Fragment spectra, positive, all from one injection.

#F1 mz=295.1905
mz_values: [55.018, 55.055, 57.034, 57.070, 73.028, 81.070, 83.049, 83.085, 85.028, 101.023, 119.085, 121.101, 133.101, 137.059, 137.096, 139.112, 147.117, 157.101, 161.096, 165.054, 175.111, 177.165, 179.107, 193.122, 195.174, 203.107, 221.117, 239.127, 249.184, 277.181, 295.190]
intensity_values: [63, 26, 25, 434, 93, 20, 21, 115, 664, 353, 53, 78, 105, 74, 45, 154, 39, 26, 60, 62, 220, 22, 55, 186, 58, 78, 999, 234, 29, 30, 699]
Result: The ion is C17H27O4+. Estimated probability 1.00. RT 6.6 min.
Peaks:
55.018 C3H3O+
57.070 C4H9+
73.028 C3H5O2+
83.085 C6H11+
85.028 C4H5O2+
101.023 C4H5O3+
119.085 C9H11+
121.101 C9H13+
133.101 C10H13+
137.059 C8H9O2+
137.096 C9H13O+
139.112 C9H15O+
161.096 C11H13O+
165.054 C9H9O3+
175.111 C12H15O+
179.107 C11H15O2+
193.122 C12H17O2+
195.174 C13H23O+
221.117 C13H17O3+ (C4H10O lost)
239.127 C13H19O4+ (C4H8 lost)
295.190 C17H27O4+ (precursor)

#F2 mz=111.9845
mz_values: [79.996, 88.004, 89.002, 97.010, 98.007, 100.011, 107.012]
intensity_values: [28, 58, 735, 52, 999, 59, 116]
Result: No annotation. RT 6.5 min.

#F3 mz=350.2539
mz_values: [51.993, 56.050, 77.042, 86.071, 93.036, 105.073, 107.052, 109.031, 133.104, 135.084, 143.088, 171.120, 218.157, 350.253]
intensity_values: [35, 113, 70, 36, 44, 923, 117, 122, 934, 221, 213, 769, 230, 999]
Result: Not annotated. RT 6.1 min.

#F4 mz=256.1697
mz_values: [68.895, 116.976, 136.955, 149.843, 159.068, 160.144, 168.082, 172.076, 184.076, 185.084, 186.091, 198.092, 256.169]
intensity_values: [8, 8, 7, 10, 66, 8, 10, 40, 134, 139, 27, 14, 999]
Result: Precursor ion composition C17H22NO+; no structure assigned. RT 6.2 min.
Peaks:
159.068 C10H9NO+•
172.076 C11H10NO+ (C6H12 lost)
184.076 C12H10NO+ (C5H12 lost)
185.084 C12H11NO+•
186.091 C12H12NO+ (C5H10 lost)
198.092 C13H12NO+ (C4H10 lost)
256.169 C17H22NO+ (precursor)

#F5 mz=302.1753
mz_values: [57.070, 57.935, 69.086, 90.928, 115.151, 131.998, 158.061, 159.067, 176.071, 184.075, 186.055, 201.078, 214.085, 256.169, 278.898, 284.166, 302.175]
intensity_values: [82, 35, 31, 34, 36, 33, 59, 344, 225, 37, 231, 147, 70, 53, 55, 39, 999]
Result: Likely formula C18H23NO3 ([M+H]+, ion C18H24NO3+). Class: Quinolines and derivatives. Estimated probability 0.96. RT 6.2 min.
Peaks:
57.070 C4H9+
158.061 C10H8NO+
159.067 C10H9NO+•
176.071 C10H10NO2+
184.075 C12H10NO+
186.055 C11H8NO2+
201.078 C12H11NO2+•
214.085 C13H12NO2+ (C5H12O lost)
256.169 C17H22NO+ (CH2O2 lost)
302.175 C18H24NO3+ (precursor)

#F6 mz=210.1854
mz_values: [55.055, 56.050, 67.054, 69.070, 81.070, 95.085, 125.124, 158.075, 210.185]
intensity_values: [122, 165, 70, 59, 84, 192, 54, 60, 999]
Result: The ion is C13H24NO+. Estimated probability 1.00. RT 5.8 min.
Peaks:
55.055 C4H7+
56.050 C3H6N+
67.054 C5H7+
69.070 C5H9+
81.070 C6H9+
95.085 C7H11+
210.185 C13H24NO+ (precursor)

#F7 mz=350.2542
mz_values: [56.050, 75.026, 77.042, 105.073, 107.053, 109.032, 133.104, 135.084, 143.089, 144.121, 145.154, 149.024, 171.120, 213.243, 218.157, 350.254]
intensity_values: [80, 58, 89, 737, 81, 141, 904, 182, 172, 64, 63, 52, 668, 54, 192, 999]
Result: No confident match or formula. RT 6.0 min.

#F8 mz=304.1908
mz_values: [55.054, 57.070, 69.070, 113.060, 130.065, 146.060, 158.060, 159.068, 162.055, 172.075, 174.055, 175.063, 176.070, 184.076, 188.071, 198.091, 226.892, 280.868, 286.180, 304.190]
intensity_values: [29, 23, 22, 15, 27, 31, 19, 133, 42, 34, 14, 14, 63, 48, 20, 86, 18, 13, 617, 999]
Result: Tentative composition C18H26NO3+. Estimated probability 0.82. RT 6.1 min.
Peaks:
55.054 C4H7+
130.065 C9H8N+
146.060 C9H8NO+
159.068 C10H9NO+•
162.055 C9H8NO2+
172.075 C11H10NO+
176.070 C10H10NO2+
286.180 C18H24NO2+ (H2O lost)
304.190 C18H26NO3+ (precursor)

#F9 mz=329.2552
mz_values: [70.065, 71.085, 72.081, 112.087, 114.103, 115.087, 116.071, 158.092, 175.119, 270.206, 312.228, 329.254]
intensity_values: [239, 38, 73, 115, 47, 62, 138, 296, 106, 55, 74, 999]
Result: Likely formula C16H32N4O3 ([M+H]+, ion C16H33N4O3+). Class: Carboxylic acids and derivatives. Estimated probability 0.97. RT 5.4 min.
Peaks:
70.065 C4H8N+
71.085 C5H11+
72.081 C4H10N+
112.087 C5H10N3+
114.103 C5H12N3+
115.087 C5H11N2O+
116.071 C5H10NO2+
158.092 C6H12N3O2+
175.119 C6H15N4O2+
270.206 C15H28NO3+ (CH5N3 lost)
312.228 C16H30N3O3+ (NH3 lost)
329.254 C16H33N4O3+ (precursor)

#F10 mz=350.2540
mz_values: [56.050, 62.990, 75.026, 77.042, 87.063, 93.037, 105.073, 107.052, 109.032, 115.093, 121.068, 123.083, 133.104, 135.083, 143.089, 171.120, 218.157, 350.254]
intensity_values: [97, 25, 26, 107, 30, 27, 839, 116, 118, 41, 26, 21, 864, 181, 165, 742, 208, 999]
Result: Unassigned. RT 6.5 min.

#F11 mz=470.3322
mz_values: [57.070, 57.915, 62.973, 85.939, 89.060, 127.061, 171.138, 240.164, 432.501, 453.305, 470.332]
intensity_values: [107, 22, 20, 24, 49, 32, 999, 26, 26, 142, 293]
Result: Likely formula C22H44O9 ([M+NH4]+, ion C22H48NO9+). Class: Fatty Acyls. Estimated probability 0.96. RT 6.6 min.
Possible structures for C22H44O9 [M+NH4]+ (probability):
CCCCCCCC(=O)OCCOCCOCCOCCOCCOCCOCCO (49%)
CCCCC(CC)C(=O)OCCOCCOCCOCCOCCOCCOCCO (25%)
something else (26%)
Peaks:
57.070 C4H9+
89.060 C4H9O2+
171.138 C10H19O2+
453.305 C22H45O9+ (NH3 lost)
470.332 C22H48NO9+ (precursor)

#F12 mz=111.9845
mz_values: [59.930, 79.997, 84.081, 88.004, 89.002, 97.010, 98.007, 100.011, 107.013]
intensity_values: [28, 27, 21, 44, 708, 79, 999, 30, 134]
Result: Not annotated. RT 5.9 min.

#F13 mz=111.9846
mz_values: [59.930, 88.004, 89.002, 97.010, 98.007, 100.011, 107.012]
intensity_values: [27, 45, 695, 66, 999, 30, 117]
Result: Unassigned. RT 6.2 min.

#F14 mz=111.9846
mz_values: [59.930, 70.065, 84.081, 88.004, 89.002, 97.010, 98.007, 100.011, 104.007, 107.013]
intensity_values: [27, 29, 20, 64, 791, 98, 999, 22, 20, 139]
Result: Unknown. RT 5.7 min.

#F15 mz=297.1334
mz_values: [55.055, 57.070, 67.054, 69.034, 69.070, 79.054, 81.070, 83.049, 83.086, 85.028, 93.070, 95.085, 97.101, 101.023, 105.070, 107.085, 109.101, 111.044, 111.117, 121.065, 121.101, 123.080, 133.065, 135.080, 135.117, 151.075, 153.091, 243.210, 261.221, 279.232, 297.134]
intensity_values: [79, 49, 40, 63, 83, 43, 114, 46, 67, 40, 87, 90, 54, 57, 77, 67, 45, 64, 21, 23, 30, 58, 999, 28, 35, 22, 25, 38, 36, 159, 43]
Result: The ion is C15H21O6+. Class: Benzene and substituted derivatives. Estimated probability 0.99. RT 6.6 min.
Peaks:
55.055 C4H7+
57.070 C4H9+
67.054 C5H7+
69.034 C4H5O+
69.070 C5H9+
79.054 C6H7+
81.070 C6H9+
83.049 C5H7O+
83.086 C6H11+
85.028 C4H5O2+
93.070 C7H9+
95.085 C7H11+
97.101 C7H13+
101.023 C4H5O3+
105.070 C8H9+
107.085 C8H11+
109.101 C8H13+
111.044 C6H7O2+
123.080 C8H11O+
133.065 C9H9O+
297.134 C15H21O6+ (precursor)

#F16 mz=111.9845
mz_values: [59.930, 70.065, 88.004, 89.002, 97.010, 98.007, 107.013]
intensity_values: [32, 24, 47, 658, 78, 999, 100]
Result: Unknown. RT 5.5 min.

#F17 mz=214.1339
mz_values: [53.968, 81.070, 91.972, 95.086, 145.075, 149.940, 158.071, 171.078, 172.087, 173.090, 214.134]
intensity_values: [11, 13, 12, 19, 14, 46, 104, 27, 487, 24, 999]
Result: The ion is C13H16N3+. Estimated probability 0.99. RT 6.6 min.
Peaks:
158.071 C9H8N3+ (C4H8 lost)
172.087 C10H10N3+ (C3H6 lost)
214.134 C13H16N3+ (precursor)

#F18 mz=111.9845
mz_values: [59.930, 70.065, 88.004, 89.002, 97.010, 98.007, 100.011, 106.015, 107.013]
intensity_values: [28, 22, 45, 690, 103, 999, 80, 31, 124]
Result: Unassigned. RT 6.1 min.

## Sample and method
Sample origin: Pseudomonas aeruginosa
Mass spectrometer: Q Exactive
Preparation in this study: Overnight LB cultures extracted with ethyl acetate then methanol, methanol, or ethanol; Q Exactive with Vanquish UHPLC, C18 column, positive mode, water/acetonitrile with 0.1% formic acid, data-dependent MS/MS.
Extract: ethyl acetate then methanol
Strain: isolate VVP6
Medium: Lysogeny Broth (LB)
Health: cystic fibrosis clinical isolate
Material: culture
Dataset: P aeruginosa specialized metabolome
